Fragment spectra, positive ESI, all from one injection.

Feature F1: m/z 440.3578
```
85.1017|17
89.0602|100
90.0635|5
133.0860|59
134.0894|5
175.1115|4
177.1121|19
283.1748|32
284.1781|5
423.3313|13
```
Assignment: Likely formula C22H46O7 ([M+NH4]+, ion C22H50NO7+). Class: Organooxygen compounds. (p = 1.00). Eluted at 5.2 min.
Peaks: 423.3313 = C22H47O7+ (loss of NH3) | 283.1748 = C12H27O7+ | 175.1115 = C12H15O+ | 89.0602 = C4H9O2+ | 85.1017 = C6H13+
Candidates for C22H46O7 [M+NH4]+, with the chance of each: CCCCCCCCCCOCCOCCOCCOCCOCCOCCO 0.45 | CC(C)CCCCCCCOCCOCCOCCOCCOCCOCCO 0.06 | something else 0.49

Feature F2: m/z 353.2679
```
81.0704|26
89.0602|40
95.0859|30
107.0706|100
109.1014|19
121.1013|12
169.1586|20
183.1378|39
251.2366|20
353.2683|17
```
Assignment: The ion is C21H37O4+. (p = 0.99). Eluted at 5.3 min.
Peaks: 353.2683 = C21H37O4+ (precursor) | 251.2366 = C17H31O+ | 183.1378 = C11H19O2+ | 169.1586 = C11H21O+ | 121.1013 = C9H13+ | 109.1014 = C8H13+ | 107.0706 = C4H11O3+ | 95.0859 = C7H11+ | 81.0704 = C6H9+

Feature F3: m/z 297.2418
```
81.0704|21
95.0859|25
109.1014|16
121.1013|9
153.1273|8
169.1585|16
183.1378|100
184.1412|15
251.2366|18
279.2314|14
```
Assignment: The ion is C18H33O3+. (p = 0.99). Eluted at 5.4 min.
Peaks: 279.2314 = C18H31O2+ (loss of H2O) | 251.2366 = C17H31O+ (loss of CH2O2) | 183.1378 = C11H19O2+ | 169.1585 = C11H21O+ | 153.1273 = C10H17O+ | 121.1013 = C9H13+ | 109.1014 = C8H13+ | 95.0859 = C7H11+ | 81.0704 = C6H9+

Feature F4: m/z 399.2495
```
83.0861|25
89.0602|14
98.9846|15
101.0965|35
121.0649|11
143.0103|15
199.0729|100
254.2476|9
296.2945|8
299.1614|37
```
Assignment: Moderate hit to Tri(butoxyethyl)phosphate, O(CCCC)CCOP(=O)(OCCOCCCC)OCCOCCCC; C18H39O7P as [M+H]+. The formula is firmer than the structure. (Organic phosphoric acids and derivatives). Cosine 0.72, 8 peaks. Eluted at 5.4 min.
Peaks: 299.1614 = C12H28O6P+ | 199.0729 = C6H16O5P+ | 143.0103 = C2H8O5P+ | 101.0965 = C6H13O+ | 98.9846 = H4O4P+ | 83.0861 = C6H11+

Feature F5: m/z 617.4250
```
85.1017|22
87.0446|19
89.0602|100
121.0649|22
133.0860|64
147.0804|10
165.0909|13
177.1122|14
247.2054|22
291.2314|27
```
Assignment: [M+H]+ of C33H60O10: Nonoxynol-9, CCCCCCCCCc1ccc(OCCOCCOCCOCCOCCOCCOCCOCCOCCO)cc1, or an isomer much like it. Class: Phenol ethers. (p = 0.91). Eluted at 5.4 min.
Peaks: 291.2314 = C19H31O2+ | 247.2054 = C17H27O+ | 165.0909 = C10H13O2+ | 147.0804 = C10H11O+ | 121.0649 = C8H9O+ | 89.0602 = C4H9O2+ | 87.0446 = C4H7O2+ | 85.1017 = C6H13+
Candidates for C33H60O10 [M+H]+, with the chance of each: Nonoxynol-9, CCCCCCCCCc1ccc(OCCOCCOCCOCCOCCOCCOCCOCCOCCO)cc1 0.38 | CCC(C)CC(C)(CC)c1ccc(OCCOCCOCCOCCOCCOCCOCCOCCOCCO)cc1 0.13 | CCC(C)CCC(CC)c1ccc(OCCOCCOCCOCCOCCOCCOCCOCCOCCO)cc1 0.09 | CCCCCCC(C)(C)c1ccc(OCCOCCOCCOCCOCCOCCOCCOCCOCCO)cc1 0.06 | something else 0.34

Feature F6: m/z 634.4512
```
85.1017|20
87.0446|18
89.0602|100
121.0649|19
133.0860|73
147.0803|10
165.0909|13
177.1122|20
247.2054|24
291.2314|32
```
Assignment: C33H60O10, seen as [M+NH4]+. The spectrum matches Nonoxynol-9, CCCCCCCCCc1ccc(OCCOCCOCCOCCOCCOCCOCCOCCOCCO)cc1 (MSI level 2). Belongs to Phenol ethers. Eluted at 5.4 min.
Peaks: 291.2314 = C19H31O2+ from *CCOCCOc1ccc(CCCCCCCCC)cc1 | 247.2054 = C17H27O+ from *CCOc1ccc(CCCCCCCCC)cc1 | 165.0909 = C10H13O2+ | 147.0803 = C10H11O+ | 121.0649 = C8H9O+ | 89.0602 = C4H9O2+ from *CCOCCO | 87.0446 = C4H7O2+ | 85.1017 = C6H13+ from *CCCCCC

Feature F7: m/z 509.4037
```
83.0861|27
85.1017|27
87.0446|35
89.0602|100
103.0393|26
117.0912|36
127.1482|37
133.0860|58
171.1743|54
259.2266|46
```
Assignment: Likely formula C27H56O8 ([M+H]+, ion C27H57O8+). (p = 0.98). Eluted at 5.5 min.
Peaks: 259.2266 = C15H31O3+ | 171.1743 = C11H23O+ | 127.1482 = C9H19+ | 117.0912 = C6H13O2+ | 103.0393 = C4H7O3+ | 87.0446 = C4H7O2+ | 85.1017 = C6H13+ | 83.0861 = C6H11+

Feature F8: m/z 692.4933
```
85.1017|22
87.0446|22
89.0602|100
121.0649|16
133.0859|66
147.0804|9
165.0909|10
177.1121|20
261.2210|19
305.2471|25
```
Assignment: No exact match. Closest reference: Nonoxynol-9, CCCCCCCCCc1ccc(OCCOCCOCCOCCOCCOCCOCCOCCOCCO)cc1 ([M+NH4]+ 634.4525), shifted by +58.0419 (+C3H6O). Formula C36H66O11, [M+NH4]+. The scaffold is a hypothesis. Eluted at 5.5 min.
Peaks: 305.2471 = C20H33O2+ | 165.0909 = C10H13O2+ | 147.0804 = C10H11O+ | 121.0649 = C8H9O+ | 89.0602 = C4H9O2+ | 87.0446 = C4H7O2+ | 85.1017 = C6H13+

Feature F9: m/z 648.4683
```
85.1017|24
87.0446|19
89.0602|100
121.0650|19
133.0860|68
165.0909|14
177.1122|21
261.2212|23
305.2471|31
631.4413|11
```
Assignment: Level 3: related to the [M+NH4]+ ion of Nonoxynol-9, CCCCCCCCCc1ccc(OCCOCCOCCOCCOCCOCCOCCOCCOCCO)cc1, with +CH2 (+14.0157 Da). So [M+NH4]+ of C34H62O10. Likely change: one more CH2 (methylated form or homolog). The scaffold is a hypothesis. Eluted at 5.5 min.
Peaks: 631.4413 = C34H63O10+ (loss of NH3) | 305.2471 = C20H33O2+ | 261.2212 = C18H29O+ | 165.0909 = C10H13O2+ | 121.0650 = C8H9O+ | 87.0446 = C4H7O2+ | 85.1017 = C6H13+

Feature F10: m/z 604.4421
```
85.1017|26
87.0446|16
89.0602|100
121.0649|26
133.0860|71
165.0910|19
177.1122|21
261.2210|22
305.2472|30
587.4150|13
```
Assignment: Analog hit: Nonoxynol-9 | CCCCCCCCCc1ccc(OCCOCCOCCOCCOCCOCCOCCOCCOCCO)cc1 | [M+NH4]+ | delta -30.0106 | -CH2O. That gives C32H58O9 ([M+NH4]+). The scaffold is a hypothesis. Eluted at 5.5 min.
Peaks: 587.4150 = C32H59O9+ (loss of NH3) | 305.2472 = C20H33O2+ | 261.2210 = C18H29O+ | 165.0910 = C10H13O2+ | 121.0649 = C8H9O+ | 87.0446 = C4H7O2+ | 85.1017 = C6H13+

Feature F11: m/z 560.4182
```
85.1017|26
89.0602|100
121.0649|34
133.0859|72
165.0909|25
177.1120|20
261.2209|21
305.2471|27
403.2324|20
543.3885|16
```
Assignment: Likely formula C30H54O8 ([M+NH4]+, ion C30H58NO8+). (p = 0.98). Eluted at 5.5 min.
Peaks: 543.3885 = C30H55O8+ (loss of NH3) | 403.2324 = C20H35O8+ | 305.2471 = C20H33O2+ | 261.2209 = C18H29O+ | 165.0909 = C10H13O2+ | 121.0649 = C8H9O+ | 85.1017 = C6H13+

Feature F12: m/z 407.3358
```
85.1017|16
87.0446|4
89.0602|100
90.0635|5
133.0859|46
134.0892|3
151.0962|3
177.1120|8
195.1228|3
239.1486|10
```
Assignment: Formula C22H46O6, ion [M+H]+. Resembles Laureth-5 (CCCCCCCCCCCCOCCOCCOCCOCCOCCO) but not peak for peak; possibly an isomer. The spectrum does not place double bonds or branches. Compound class: Organooxygen compounds. Eluted at 5.6 min.
Peaks: 239.1486 = C10H23O6+ | 195.1228 = C8H19O5+ | 151.0962 = C6H15O4+ | 85.1017 = C6H13+

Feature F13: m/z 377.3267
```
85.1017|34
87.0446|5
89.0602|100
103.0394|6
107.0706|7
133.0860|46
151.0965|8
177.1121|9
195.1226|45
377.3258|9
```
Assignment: Likely formula C21H44O5 ([M+H]+, ion C21H45O5+). Class: Organooxygen compounds. (p = 1.00). Eluted at 5.6 min.
Peaks: 377.3258 = C21H45O5+ (precursor) | 195.1226 = C8H19O5+ | 151.0965 = C6H15O4+ | 107.0706 = C4H11O3+ | 103.0394 = C4H7O3+ | 87.0446 = C4H7O2+ | 85.1017 = C6H13+
Candidates for C21H44O5 [M+H]+, with the chance of each: 2-[2-[2-(2-tridecoxyethoxy)ethoxy]ethoxy]ethanol, CCCCCCCCCCCCCOCCOCCOCCOCCO 0.43 | 2-[2-[2-[2-(11-methyldodecoxy)ethoxy]ethoxy]ethoxy]ethanol, CC(C)CCCCCCCCCCOCCOCCOCCOCCO 0.05 | something else 0.52

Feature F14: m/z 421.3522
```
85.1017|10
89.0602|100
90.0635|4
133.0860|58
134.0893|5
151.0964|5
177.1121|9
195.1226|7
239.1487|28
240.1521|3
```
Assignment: Likely formula C23H48O6 ([M+H]+, ion C23H49O6+). (p = 0.95). Eluted at 5.6 min.
Peaks: 239.1487 = C10H23O6+ | 195.1226 = C8H19O5+ | 151.0964 = C6H15O4+ | 85.1017 = C6H13+
Candidates for C23H48O6 [M+H]+, with the chance of each: 2-[2-[2-[2-(2-tridecoxyethoxy)ethoxy]ethoxy]ethoxy]ethanol, CCCCCCCCCCCCCOCCOCCOCCOCCOCCO 0.46 | CC(C)CC(C)CC(C)CC(C)COCCOCCOCCOCCOCCO 0.04 | CC(C)CC(C)CCCC(C)CCOCCOCCOCCOCCOCCO 0.03 | something else 0.47

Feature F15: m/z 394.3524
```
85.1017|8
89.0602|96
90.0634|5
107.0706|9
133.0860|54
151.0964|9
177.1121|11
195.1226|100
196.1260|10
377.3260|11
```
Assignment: Likely formula C21H44O5 ([M+NH4]+, ion C21H48NO5+). (p = 0.98). Eluted at 5.6 min.
Peaks: 377.3260 = C21H45O5+ (loss of NH3) | 195.1226 = C8H19O5+ | 151.0964 = C6H15O4+ | 107.0706 = C4H11O3+ | 85.1017 = C6H13+
Candidates for C21H44O5 [M+NH4]+, with the chance of each: 2-[2-[2-(2-tridecoxyethoxy)ethoxy]ethoxy]ethanol, CCCCCCCCCCCCCOCCOCCOCCOCCO 0.13 | 2-[2-[2-(2-tridecan-7-yloxyethoxy)ethoxy]ethoxy]ethanol, CCCCCCC(CCCCCC)OCCOCCOCCOCCO 0.06 | CCCCCCCCCCCC(C)OCCOCCOCCOCCO (in silico) 0.04 | something else 0.77

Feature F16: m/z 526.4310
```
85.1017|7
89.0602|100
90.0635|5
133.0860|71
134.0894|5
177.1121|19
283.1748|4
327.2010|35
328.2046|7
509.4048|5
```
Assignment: Likely formula C27H56O8 ([M+NH4]+, ion C27H60NO8+). Class: Organooxygen compounds. (p = 0.98). Eluted at 5.7 min.
Peaks: 509.4048 = C27H57O8+ (loss of NH3) | 327.2010 = C14H31O8+ | 283.1748 = C12H27O7+ | 85.1017 = C6H13+
Candidates for C27H56O8 [M+NH4]+, with the chance of each: CCCCCCCCCCCCCOCCOCCOCCOCCOCCOCCOCCO 0.19 | CCCCCCCCCCCC(C)OCCOCCOCCOCCOCCOCCOCCO (in silico) 0.10 | something else 0.71

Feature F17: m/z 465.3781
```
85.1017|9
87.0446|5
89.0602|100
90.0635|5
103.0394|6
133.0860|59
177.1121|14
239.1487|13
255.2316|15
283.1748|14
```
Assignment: Likely formula C25H52O7 ([M+H]+, ion C25H53O7+). (p = 0.97). Eluted at 5.7 min.
Peaks: 283.1748 = C12H27O7+ | 255.2316 = C16H31O2+ | 239.1487 = C10H23O6+ | 103.0394 = C4H7O3+ | 87.0446 = C4H7O2+ | 85.1017 = C6H13+
Candidates for C25H52O7 [M+H]+, with the chance of each: CCCCCCCCCCCCCOCCOCCOCCOCCOCCOCCO 0.30 | CC(C)CCCCCCCCCCOCCOCCOCCOCCOCCOCCO 0.05 | something else 0.65

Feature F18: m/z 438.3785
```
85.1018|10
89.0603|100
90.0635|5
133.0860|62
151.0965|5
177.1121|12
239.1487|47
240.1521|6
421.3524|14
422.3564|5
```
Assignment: Likely formula C23H48O6 ([M+NH4]+, ion C23H52NO6+). Class: Organooxygen compounds. (p = 0.99). Eluted at 5.7 min.
Peaks: 421.3524 = C23H49O6+ (loss of NH3) | 239.1487 = C10H23O6+ | 151.0965 = C6H15O4+ | 85.1018 = C6H13+
Candidates for C23H48O6 [M+NH4]+, with the chance of each: 2-[2-[2-[2-(2-tridecoxyethoxy)ethoxy]ethoxy]ethoxy]ethanol, CCCCCCCCCCCCCOCCOCCOCCOCCOCCO 0.30 | something else 0.70

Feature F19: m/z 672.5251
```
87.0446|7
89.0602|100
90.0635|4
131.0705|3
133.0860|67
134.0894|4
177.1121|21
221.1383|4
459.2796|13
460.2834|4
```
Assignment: Likely formula C34H70O11 ([M+NH4]+, ion C34H74NO11+). Class: Organooxygen compounds. (p = 0.93). Eluted at 5.7 min.
Peaks: 459.2796 = C20H43O11+ | 89.0602 = C4H9O2+ | 87.0446 = C4H7O2+
Candidates for C34H70O11 [M+NH4]+, with the chance of each: CCCCCCCCCCCCCCOCCOCCOCCOCCOCCOCCOCCOCCOCCOCCO 0.28 | CCCCCCCCCCCCC(C)OCCOCCOCCOCCOCCOCCOCCOCCOCCOCCO (in silico) 0.05 | something else 0.67

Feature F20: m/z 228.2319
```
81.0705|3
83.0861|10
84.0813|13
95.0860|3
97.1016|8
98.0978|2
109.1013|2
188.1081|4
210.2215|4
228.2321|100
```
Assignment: Likely formula C14H29NO ([M+H]+, ion C14H30NO+). (p = 0.98). Eluted at 5.8 min.
Peaks: 228.2321 = C14H30NO+ (precursor) | 210.2215 = C14H28N+ (loss of H2O) | 109.1013 = C8H13+ | 97.1016 = C7H13+ | 95.0860 = C7H11+ | 84.0813 = C5H10N+ | 83.0861 = C6H11+ | 81.0705 = C6H9+
Candidates for C14H29NO [M+H]+, with the chance of each: N-tetradecylidenehydroxylamine, CCCCCCCCCCCCCC=NO 0.19 | something else 0.81

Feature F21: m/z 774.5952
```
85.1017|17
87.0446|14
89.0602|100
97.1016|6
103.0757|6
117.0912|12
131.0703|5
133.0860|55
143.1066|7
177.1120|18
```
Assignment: Likely formula C39H80O13 ([M+NH4]+, ion C39H84NO13+). Class: Organooxygen compounds. (p = 0.98). Eluted at 5.9 min.
Peaks: 143.1066 = C8H15O2+ | 131.0703 = C6H11O3+ | 117.0912 = C6H13O2+ | 103.0757 = C5H11O2+ | 97.1016 = C7H13+ | 89.0602 = C4H9O2+ | 87.0446 = C4H7O2+ | 85.1017 = C6H13+
Candidates for C39H80O13 [M+NH4]+, with the chance of each: CCCCCCCCCCCCCCCOCCOCCOCCOCCOCCOCCOCCOCCOCCOCCOCCOCCO 0.49 | something else 0.51

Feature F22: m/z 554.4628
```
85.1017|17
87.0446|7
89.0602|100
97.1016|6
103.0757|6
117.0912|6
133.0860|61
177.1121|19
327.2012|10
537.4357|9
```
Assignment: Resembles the [M+NH4]+ spectrum of Polidocanol (CCCCCCCCCCCCOCCOCCOCCOCCOCCOCCOCCOCCOCCO, m/z 600.4681); the precursor differs by -CH2O2. Ion C29H64NO8+, neutral C29H60O8. Treat the relationship as a lead only. Eluted at 5.9 min.
Peaks: 537.4357 = C29H61O8+ (loss of NH3) | 327.2012 = C14H31O8+ | 117.0912 = C6H13O2+ | 97.1016 = C7H13+ | 87.0446 = C4H7O2+ | 85.1017 = C6H13+

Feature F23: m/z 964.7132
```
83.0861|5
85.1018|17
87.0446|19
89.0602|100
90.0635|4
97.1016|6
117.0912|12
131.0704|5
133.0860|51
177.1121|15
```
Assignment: Likely formula C48H98O17 ([M+NH4]+, ion C48H102NO17+). (p = 0.95). Eluted at 5.9 min.
Peaks: 131.0704 = C6H11O3+ | 117.0912 = C6H13O2+ | 97.1016 = C7H13+ | 89.0602 = C4H9O2+ | 87.0446 = C4H7O2+ | 85.1018 = C6H13+ | 83.0861 = C6H11+
Candidates for C48H98O17 [M+NH4]+, with the chance of each: CCCCCCCCCCCCCCCCOCCOCCOCCOCCOCCOCCOCCOCCOCCOCCOCCOCCOCCOCCOCCOCCO 0.30 | something else 0.70

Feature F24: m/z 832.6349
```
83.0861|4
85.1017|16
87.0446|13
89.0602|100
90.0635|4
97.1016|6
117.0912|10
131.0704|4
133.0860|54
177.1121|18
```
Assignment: Likely formula C42H86O14 ([M+NH4]+, ion C42H90NO14+). (p = 0.96). Eluted at 6.0 min.
Peaks: 131.0704 = C6H11O3+ | 117.0912 = C6H13O2+ | 97.1016 = C7H13+ | 89.0602 = C4H9O2+ | 87.0446 = C4H7O2+ | 85.1017 = C6H13+ | 83.0861 = C6H11+
Candidates for C42H86O14 [M+NH4]+, with the chance of each: CCCCCCCCCCCCCCCCOCCOCCOCCOCCOCCOCCOCCOCCOCCOCCOCCOCCOCCO 0.30 | something else 0.70

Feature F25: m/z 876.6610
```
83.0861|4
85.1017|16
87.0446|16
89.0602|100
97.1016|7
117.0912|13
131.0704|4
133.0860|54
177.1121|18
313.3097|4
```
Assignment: Likely formula C44H90O15 ([M+NH4]+, ion C44H94NO15+). Class: Organooxygen compounds. (p = 0.96). Eluted at 6.0 min.
Peaks: 313.3097 = C20H41O2+ | 131.0704 = C6H11O3+ | 117.0912 = C6H13O2+ | 97.1016 = C7H13+ | 89.0602 = C4H9O2+ | 87.0446 = C4H7O2+ | 85.1017 = C6H13+ | 83.0861 = C6H11+
Candidates for C44H90O15 [M+NH4]+, with the chance of each: CCCCCCCCCCCCCCCCOCCOCCOCCOCCOCCOCCOCCOCCOCCOCCOCCOCCOCCOCCO 0.43 | something else 0.57

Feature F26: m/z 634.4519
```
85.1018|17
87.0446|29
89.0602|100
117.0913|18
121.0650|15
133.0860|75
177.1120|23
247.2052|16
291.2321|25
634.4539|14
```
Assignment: Formula C33H60O10, ion [M+NH4]+. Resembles Nonoxynol-9 (CCCCCCCCCc1ccc(OCCOCCOCCOCCOCCOCCOCCOCCOCCO)cc1) but not peak for peak; possibly an isomer. Eluted at 6.0 min.
Peaks: 634.4539 = C33H64NO10+ (precursor) | 291.2321 = C19H31O2+ | 247.2052 = C17H27O+ | 121.0650 = C8H9O+ | 89.0602 = C4H9O2+ | 87.0446 = C4H7O2+ | 85.1018 = C6H13+

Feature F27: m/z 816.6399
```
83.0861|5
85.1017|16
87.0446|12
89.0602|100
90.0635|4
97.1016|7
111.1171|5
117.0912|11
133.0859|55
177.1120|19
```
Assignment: Likely formula C42H86O13 ([M+NH4]+, ion C42H90NO13+). (p = 0.97). Eluted at 6.3 min.
Peaks: 117.0912 = C6H13O2+ | 111.1171 = C8H15+ | 97.1016 = C7H13+ | 89.0602 = C4H9O2+ | 87.0446 = C4H7O2+ | 85.1017 = C6H13+ | 83.0861 = C6H11+
Candidates for C42H86O13 [M+NH4]+, with the chance of each: CCCCCCCCCCCCCCCCCCOCCOCCOCCOCCOCCOCCOCCOCCOCCOCCOCCOCCO 0.30 | something else 0.70

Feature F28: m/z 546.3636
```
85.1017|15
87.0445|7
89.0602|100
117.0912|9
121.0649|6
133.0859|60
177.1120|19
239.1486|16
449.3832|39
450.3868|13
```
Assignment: Likely formula C25H52O9S ([M+NH4]+, ion C25H56NO9S+). Class: Organic sulfuric acids and derivatives. (p = 0.91). Eluted at 6.3 min.
Peaks: 449.3832 = C25H53O6+ (loss of H3NO3S) | 239.1486 = C10H23O6+ | 121.0649 = C8H9O+ | 117.0912 = C6H13O2+ | 89.0602 = C4H9O2+ | 87.0445 = C4H7O2+ | 85.1017 = C6H13+
Candidates for C25H52O9S [M+NH4]+, with the chance of each: CCCCCCCCCCCCCCCOCCOCCOCCOCCOCCOS(=O)(=O)O 0.47 | something else 0.53

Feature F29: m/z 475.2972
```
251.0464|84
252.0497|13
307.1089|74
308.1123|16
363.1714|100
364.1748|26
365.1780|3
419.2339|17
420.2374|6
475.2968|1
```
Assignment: Likely formula C28H43O4P ([M+H]+, ion C28H44O4P+). Class: Organic phosphoric acids and derivatives. (p = 0.90). Eluted at 6.3 min.
Peaks: 475.2968 = C28H44O4P+ (precursor) | 419.2339 = C24H36O4P+ (loss of C4H8) | 363.1714 = C20H28O4P+ | 307.1089 = C16H20O4P+ | 251.0464 = C12H12O4P+
Candidates for C28H43O4P [M+H]+, with the chance of each: bis(2,4-ditert-butylphenyl) hydrogen phosphate, CC(C)(C)c1ccc(OP(=O)(O)Oc2ccc(C(C)(C)C)cc2C(C)(C)C)c(C(C)(C)C)c1 0.30 | bis(2,6-ditert-butylphenyl) hydrogen phosphate, CC(C)(C)c1cccc(C(C)(C)C)c1OP(=O)(O)Oc1c(C(C)(C)C)cccc1C(C)(C)C 0.07 | CC(C)(C)CC(C)(C)c1ccc(OP(=O)(O)Oc2ccc(C(C)(C)CC(C)(C)C)cc2)cc1 0.04 | bis(3,5-ditert-butylphenyl) hydrogen phosphate, CC(C)(C)c1cc(OP(=O)(O)Oc2cc(C(C)(C)C)cc(C(C)(C)C)c2)cc(C(C)(C)C)c1 0.03 | something else 0.56

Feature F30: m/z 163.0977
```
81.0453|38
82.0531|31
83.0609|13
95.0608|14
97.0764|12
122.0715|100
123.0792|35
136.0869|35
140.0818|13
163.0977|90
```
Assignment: The ion is C8H11N4+. (p = 1.00). Eluted at 6.5 min.
Peaks: 163.0977 = C8H11N4+ (precursor) | 136.0869 = C7H10N3+ (loss of HCN) | 123.0792 = C6H9N3+• | 122.0715 = C6H8N3+ (loss of C2H3N) | 97.0764 = C5H9N2+ (loss of C3H2N2) | 95.0608 = C5H7N2+ (loss of C3H4N2) | 83.0609 = C4H7N2+ (loss of C4H4N2) | 81.0453 = C4H5N2+ (loss of C4H6N2)

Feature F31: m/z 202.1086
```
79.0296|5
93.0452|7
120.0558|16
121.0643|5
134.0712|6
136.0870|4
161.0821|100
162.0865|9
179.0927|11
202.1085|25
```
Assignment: The ion is C10H12N5+. (p = 0.99). Eluted at 6.6 min.
Peaks: 202.1085 = C10H12N5+ (precursor) | 161.0821 = C8H9N4+ (loss of C2H3N) | 136.0870 = C7H10N3+ (loss of C3H2N2) | 134.0712 = C7H8N3+ (loss of C3H4N2) | 120.0558 = C6H6N3+ (loss of C4H6N2) | 93.0452 = C5H5N2+ | 79.0296 = C4H3N2+

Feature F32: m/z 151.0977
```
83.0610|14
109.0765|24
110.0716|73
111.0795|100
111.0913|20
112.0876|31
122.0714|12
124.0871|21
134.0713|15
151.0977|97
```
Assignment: The ion is C7H11N4+. (p = 0.99). Eluted at 6.8 min.
Peaks: 151.0977 = C7H11N4+ (precursor) | 134.0713 = C7H8N3+ (loss of NH3) | 124.0871 = C6H10N3+ (loss of HCN) | 122.0714 = C6H8N3+ (loss of CH3N) | 112.0876 = C5H10N3+ (loss of C2HN) | 111.0913 = C6H11N2+ (loss of CN2) | 110.0716 = C5H8N3+ (loss of C2H3N) | 109.0765 = C6H9N2+ (loss of CH2N2) | 83.0610 = C4H7N2+ (loss of C3H4N2)

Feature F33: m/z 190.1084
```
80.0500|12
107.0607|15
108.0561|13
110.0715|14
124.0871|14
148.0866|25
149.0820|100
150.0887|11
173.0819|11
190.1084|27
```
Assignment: The ion is C9H12N5+. (p = 0.97). Eluted at 6.9 min.
Peaks: 190.1084 = C9H12N5+ (precursor) | 173.0819 = C9H9N4+ (loss of NH3) | 149.0820 = C7H9N4+ (loss of C2H3N) | 148.0866 = C8H10N3+ (loss of CH2N2) | 124.0871 = C6H10N3+ (loss of C3H2N2) | 110.0715 = C5H8N3+ (loss of C4H4N2) | 108.0561 = C5H6N3+ (loss of C4H6N2) | 107.0607 = C6H7N2+ (loss of C3H5N3) | 80.0500 = C5H6N+

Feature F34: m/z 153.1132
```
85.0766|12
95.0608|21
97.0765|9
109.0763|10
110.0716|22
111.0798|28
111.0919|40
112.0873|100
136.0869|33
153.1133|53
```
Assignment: The ion is C7H13N4+. (p = 1.00). Eluted at 6.9 min.
Peaks: 153.1133 = C7H13N4+ (precursor) | 136.0869 = C7H10N3+ (loss of NH3) | 112.0873 = C5H10N3+ (loss of C2H3N) | 111.0919 = C6H11N2+ (loss of CH2N2) | 110.0716 = C5H8N3+ (loss of C2H5N) | 109.0763 = C6H9N2+ (loss of CH4N2) | 97.0765 = C5H9N2+ (loss of C2H4N2) | 95.0608 = C5H7N2+ (loss of C2H6N2) | 85.0766 = C4H9N2+ (loss of C3H4N2)

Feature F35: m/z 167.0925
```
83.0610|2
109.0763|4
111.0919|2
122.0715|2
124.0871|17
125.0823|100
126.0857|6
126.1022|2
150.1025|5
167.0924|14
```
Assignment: The ion is C7H11N4O+. Class: Organonitrogen compounds. (p = 0.98). Eluted at 7.1 min.
Peaks: 167.0924 = C7H11N4O+ (precursor) | 125.0823 = C5H9N4+ (loss of C2H2O) | 124.0871 = C6H10N3+ (loss of HNCO) | 109.0763 = C6H9N2+ (loss of CH2N2O)

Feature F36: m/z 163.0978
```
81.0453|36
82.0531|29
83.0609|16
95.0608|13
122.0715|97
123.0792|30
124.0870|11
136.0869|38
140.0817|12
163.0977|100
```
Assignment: The ion is C8H11N4+. (p = 1.00). Eluted at 7.2 min.
Peaks: 163.0977 = C8H11N4+ (precursor) | 136.0869 = C7H10N3+ (loss of HCN) | 124.0870 = C6H10N3+ (loss of C2HN) | 123.0792 = C6H9N3+• | 122.0715 = C6H8N3+ (loss of C2H3N) | 95.0608 = C5H7N2+ (loss of C3H4N2) | 83.0609 = C4H7N2+ (loss of C4H4N2) | 81.0453 = C4H5N2+ (loss of C4H6N2)

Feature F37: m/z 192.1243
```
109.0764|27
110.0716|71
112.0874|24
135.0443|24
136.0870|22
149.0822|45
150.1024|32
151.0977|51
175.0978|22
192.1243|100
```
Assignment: The ion is C9H14N5+. (p = 0.96). Eluted at 7.2 min.
Peaks: 192.1243 = C9H14N5+ (precursor) | 175.0978 = C9H11N4+ (loss of NH3) | 151.0977 = C7H11N4+ (loss of C2H3N) | 150.1024 = C8H12N3+ (loss of CH2N2) | 149.0822 = C7H9N4+ (loss of C2H5N) | 136.0870 = C7H10N3+ (loss of C2H4N2) | 112.0874 = C5H10N3+ (loss of C4H4N2) | 110.0716 = C5H8N3+ (loss of C4H6N2) | 109.0764 = C6H9N2+ (loss of C3H5N3)

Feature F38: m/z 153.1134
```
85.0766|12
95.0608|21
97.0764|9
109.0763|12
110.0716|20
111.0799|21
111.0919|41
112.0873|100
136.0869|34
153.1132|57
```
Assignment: The ion is C7H13N4+. (p = 1.00). Eluted at 7.3 min.
Peaks: 153.1132 = C7H13N4+ (precursor) | 136.0869 = C7H10N3+ (loss of NH3) | 112.0873 = C5H10N3+ (loss of C2H3N) | 111.0919 = C6H11N2+ (loss of CH2N2) | 110.0716 = C5H8N3+ (loss of C2H5N) | 109.0763 = C6H9N2+ (loss of CH4N2) | 97.0764 = C5H9N2+ (loss of C2H4N2) | 95.0608 = C5H7N2+ (loss of C2H6N2) | 85.0766 = C4H9N2+ (loss of C3H4N2)

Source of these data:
Source given for the study: environmental samples
Acquired on: Q Exactive
Study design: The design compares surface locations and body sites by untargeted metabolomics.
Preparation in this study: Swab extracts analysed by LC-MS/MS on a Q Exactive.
Material: car surface swab
Project: MS Human habitat Group 3
Tags: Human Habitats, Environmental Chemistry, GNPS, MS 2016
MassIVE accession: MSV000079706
